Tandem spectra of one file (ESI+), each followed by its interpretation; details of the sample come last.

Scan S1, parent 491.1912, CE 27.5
103.0546 12 C8H7+
107.0496 9 C7H7O+
117.0701 10 C9H9+
123.0445 9 C7H7O2+
131.0492 9 C9H7O+
145.0649 14 C10H9O+
163.0755 9 C10H11O2+
167.0704 100 C9H11O3+
173.0598 21 C11H9O2+
181.0495 47 C9H9O4+
191.0703 31 C11H11O3+
233.0804 11 C13H13O4+
461.1795 10 C24H29O9+ (loss of CH2O)
491.1913 32 C25H31O10+ precursor
Interpretation: Composition C25H31O10+; not identified further.

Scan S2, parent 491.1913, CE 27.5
103.0548 5 C8H7+
107.0496 5 C7H7O+
117.0702 8 C9H9+
123.0443 7 C7H7O2+
145.0648 13 C10H9O+
167.0704 100 C9H11O3+
173.0599 20 C11H9O2+
181.0496 45 C9H9O4+
191.0702 16 C11H11O3+
233.0808 9 C13H13O4+
387.1432 6 C21H23O7+
417.1551 7 C22H25O8+ (loss of C3H6O2)
461.1808 8 C24H29O9+ (loss of CH2O)
491.1919 28 C25H31O10+ precursor
Interpretation: Composition C25H31O10+; not identified further.

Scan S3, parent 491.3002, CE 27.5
55.0551 14 C4H7+
67.0550 27 C5H7+
69.0706 13 C5H9+
79.0548 22 C6H7+
81.0705 26 C6H9+
91.0548 28 C7H7+
93.0704 18 C7H9+
95.0496 13 C6H7O+
95.0861 18 C7H11+
105.0703 16 C8H9+
119.0494 20 C8H7O+
147.0441 100 C9H7O2+
165.0549 14 C9H9O3+
327.2524 15 C19H35O4+
Interpretation: Composition C28H43O7+; not identified further.

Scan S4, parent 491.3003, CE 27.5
55.0551 35 C4H7+
67.0550 75 C5H7+
79.0549 90 C6H7+
81.0342 59 C5H5O+
81.0705 70 C6H9+
91.0548 100 C7H7+
93.0704 77 C7H9+
95.0497 43 C6H7O+
95.0861 39 C7H11+
105.0703 67 C8H9+
119.0858 46 C9H11+
193.1227 38 C12H17O2+
473.2900 38 C28H41O6+ (loss of H2O)
491.2988 46 C28H43O7+ precursor
Interpretation: Composition C28H43O7+; not identified further.

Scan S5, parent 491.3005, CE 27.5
55.0551 9 C4H7+
67.0550 12 C5H7+
69.0707 12 C5H9+
79.0549 5 C6H7+
81.0706 15 C6H9+
83.0862 7 C6H11+
91.0548 15 C7H7+
93.0705 6 C7H9+
95.0861 13 C7H11+
97.1017 5 C7H13+
119.0494 27 C8H7O+
147.0441 100 C9H7O2+
165.0547 10 C9H9O3+
327.2530 16 C19H35O4+
Interpretation: Composition C28H43O7+; not identified further.

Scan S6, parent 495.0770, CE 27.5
139.0390 86 C7H7O3+
153.0183 100 C7H5O4+
165.0184 21 C8H5O4+
193.0132 21 C9H5O5+
197.0085 31 C8H5O6+
219.0287 30 C11H7O5+
237.0024 39
251.0191 37 C11H7O7+
275.0188 24 C13H7O7+
311.0404 53 C13H11O9+
329.0286 29 C16H9O8+
413.0495 43 C20H13O10+ (loss of CH6O4)
431.0595 52
449.0718 82 C20H17O12+ (loss of CH2O2)
Interpretation: Composition C21H19O14+; not identified further.

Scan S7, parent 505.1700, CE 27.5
91.0548 60 C7H7+
105.0702 23 C8H9+
115.0545 25 C9H7+
123.0442 6 C7H7O2+
133.0648 2
137.0596 5 C8H9O2+
161.0598 10 C10H9O2+
179.0853 5 C14H11+
208.0881 3
211.1119 3
224.0832 5
239.1065 52 C16H15O2+
257.1171 100 C16H17O3+
258.1206 2
Interpretation: Composition C25H29O11+; not identified further.

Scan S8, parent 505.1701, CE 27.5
91.0548 60 C7H7+
105.0703 19 C8H9+
115.0545 23 C9H7+
123.0442 5 C7H7O2+
133.0649 3
137.0598 4
161.0598 10 C10H9O2+
179.0853 5 C14H11+
208.0882 3
211.1117 3
224.0830 5
239.1065 48 C16H15O2+
257.1171 100 C16H17O3+
258.1209 2
Interpretation: Composition C25H29O11+; not identified further.

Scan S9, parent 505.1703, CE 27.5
69.0343 33 C4H5O+
81.0342 30 C5H5O+
85.0290 61 C4H5O2+
87.0083 20 C3H3O3+
97.0289 16 C5H5O2+
99.0445 11 C5H7O2+
105.0186 17 C3H5O4+
105.0703 18 C8H9+
109.0288 30 C6H5O2+
127.0391 51 C6H7O3+
133.0649 24 C9H9O+
145.0495 12 C6H9O4+
159.0289 16 C6H7O5+
257.1172 100 C16H17O3+
Interpretation: Likely formula C25H28O11 ([M+H]+, ion C25H29O11+).

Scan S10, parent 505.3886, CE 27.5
57.0708 47 C4H9+
67.0551 29 C5H7+
71.0863 32 C5H11+
79.0549 14 C6H7+
81.0342 100 C5H5O+
81.0705 30 C6H9+
83.0862 32 C6H11+
85.1018 17 C6H13+
91.0547 18 C7H7+
95.0497 30 C6H7O+
95.0861 31 C7H11+
109.1015 16 C8H13+
193.1224 60 C12H17O2+
505.3892 77 C31H53O5+ precursor
Interpretation: Composition C31H53O5+; not identified further.

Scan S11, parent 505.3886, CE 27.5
57.0708 49 C4H9+
67.0551 38 C5H7+
71.0863 38 C5H11+
79.0549 16 C6H7+
81.0342 100 C5H5O+
81.0706 36 C6H9+
83.0862 34 C6H11+
85.1018 19 C6H13+
91.0548 26 C7H7+
95.0497 26 C6H7O+
95.0861 35 C7H11+
109.1016 18 C8H13+
193.1224 57 C12H17O2+
505.3899 78 C31H53O5+ precursor
Interpretation: Composition C31H53O5+; not identified further.

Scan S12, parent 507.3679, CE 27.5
55.0551 50 C4H7+
67.0551 60 C5H7+
69.0707 41 C5H9+
79.0549 51 C6H7+
81.0705 100 C6H9+
83.0861 38 C6H11+
91.0547 73 C7H7+
93.0704 66 C7H9+
95.0860 60 C7H11+
105.0701 59 C8H9+
107.0860 34 C8H11+
119.0857 39 C9H11+
137.0599 79 C8H9O2+
489.3567 51 C30H49O5+ (loss of H2O)
Interpretation: Composition C30H51O6+; not identified further.

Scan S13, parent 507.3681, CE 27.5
55.0551 27 C4H7+
67.0550 100 C5H7+
79.0548 33 C6H7+
81.0706 65 C6H9+
91.0549 23 C7H7+
93.0704 34 C7H9+
95.0860 45 C7H11+
105.0702 21 C8H9+
107.0860 26 C8H11+
109.1015 62 C8H13+
121.1014 21 C9H13+
229.1425 26
489.3572 30 C30H49O5+ (loss of H2O)
507.3708 24 C30H51O6+ precursor
Interpretation: Composition C30H51O6+; not identified further.

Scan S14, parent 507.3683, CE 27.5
55.0551 29 C4H7+
67.0551 100 C5H7+
79.0549 35 C6H7+
81.0705 60 C6H9+
91.0548 26 C7H7+
93.0705 39 C7H9+
95.0861 50 C7H11+
107.0860 22 C8H11+
109.1015 55 C8H13+
119.0859 22 C9H11+
229.1434 32 C12H21O4+
261.2212 24 C18H29O+
489.3564 34 C30H49O5+ (loss of H2O)
507.3666 29 C30H51O6+ precursor
Interpretation: Composition C30H51O6+; not identified further.

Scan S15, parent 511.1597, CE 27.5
79.0548 5 C6H7+
103.0546 6 C8H7+
131.0492 14 C9H7O+
132.0571 13 C9H8O+•
137.0233 27 C7H5O3+
138.0312 18 C7H6O3+•
153.0546 100 C8H9O3+
160.0517 8
167.0704 8 C9H11O3+
177.0548 16 C10H9O3+
191.0702 27 C11H11O3+
192.0781 57 C11H12O3+•
301.0705 13 C16H13O6+
329.1026 9 C18H17O6+
Interpretation: Best ion formula, uncertain: C27H27O10+.

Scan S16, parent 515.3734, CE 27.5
55.0551 24 C4H7+
67.0551 68 C5H7+
69.0708 26 C5H9+
79.0549 58 C6H7+
81.0706 48 C6H9+
91.0549 40 C7H7+
93.0704 72 C7H9+
95.0861 37 C7H11+
105.0703 27 C8H9+
107.0859 42 C8H11+
119.0859 25 C9H11+
135.1169 46 C10H15+
145.1011 23 C11H13+
515.3738 100 C32H51O5+ precursor
Interpretation: Composition C32H51O5+; not identified further.

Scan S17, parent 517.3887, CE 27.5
67.0551 36 C5H7+
79.0549 30 C6H7+
81.0705 38 C6H9+
91.0548 25 C7H7+
93.0703 31 C7H9+
95.0861 32 C7H11+
105.0703 31 C8H9+
107.0860 22 C8H11+
119.0857 26 C9H11+
133.1014 19 C10H13+
145.1015 18 C11H13+
425.3433 17
499.3795 18 C32H51O4+ (loss of H2O)
517.3884 100 C32H53O5+ precursor
Interpretation: Composition C32H53O5+; not identified further.

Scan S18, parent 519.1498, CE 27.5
103.0547 4
131.0492 7 C9H7O+
167.0340 100 C8H7O4+
170.0209 2
271.0964 87 C16H15O4+
Interpretation: Composition C25H27O12+; not identified further. Likely class: Flavonoids.

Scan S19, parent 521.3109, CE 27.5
55.0551 7 C4H7+
67.0551 9 C5H7+
69.0707 9 C5H9+
81.0706 11 C6H9+
83.0862 5 C6H11+
89.0391 7 C7H5+
95.0861 9 C7H11+
109.1016 4 C8H13+
117.0338 16 C8H5O+
145.0285 43 C9H5O2+
149.0599 6 C9H9O2+
177.0547 100 C10H9O3+
195.0654 16 C10H11O4+
327.2528 15 C19H35O4+
Interpretation: Composition C29H45O8+; not identified further. Likely class: Cinnamic acids and derivatives.

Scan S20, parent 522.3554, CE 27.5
60.0816 6 C3H10N+
71.0737 4
86.0971 33 C5H12N+
98.9846 3
104.1075 3
125.0001 22 C2H6O4P+
184.0734 100 C5H15NO4P+
Interpretation: [M+H]+ of LPC 18:1, C26H52NO7P (rule-based lipid annotation).

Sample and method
Species named by the depositors: Indigofera bungeana
Acquired on: Q Exactive
Data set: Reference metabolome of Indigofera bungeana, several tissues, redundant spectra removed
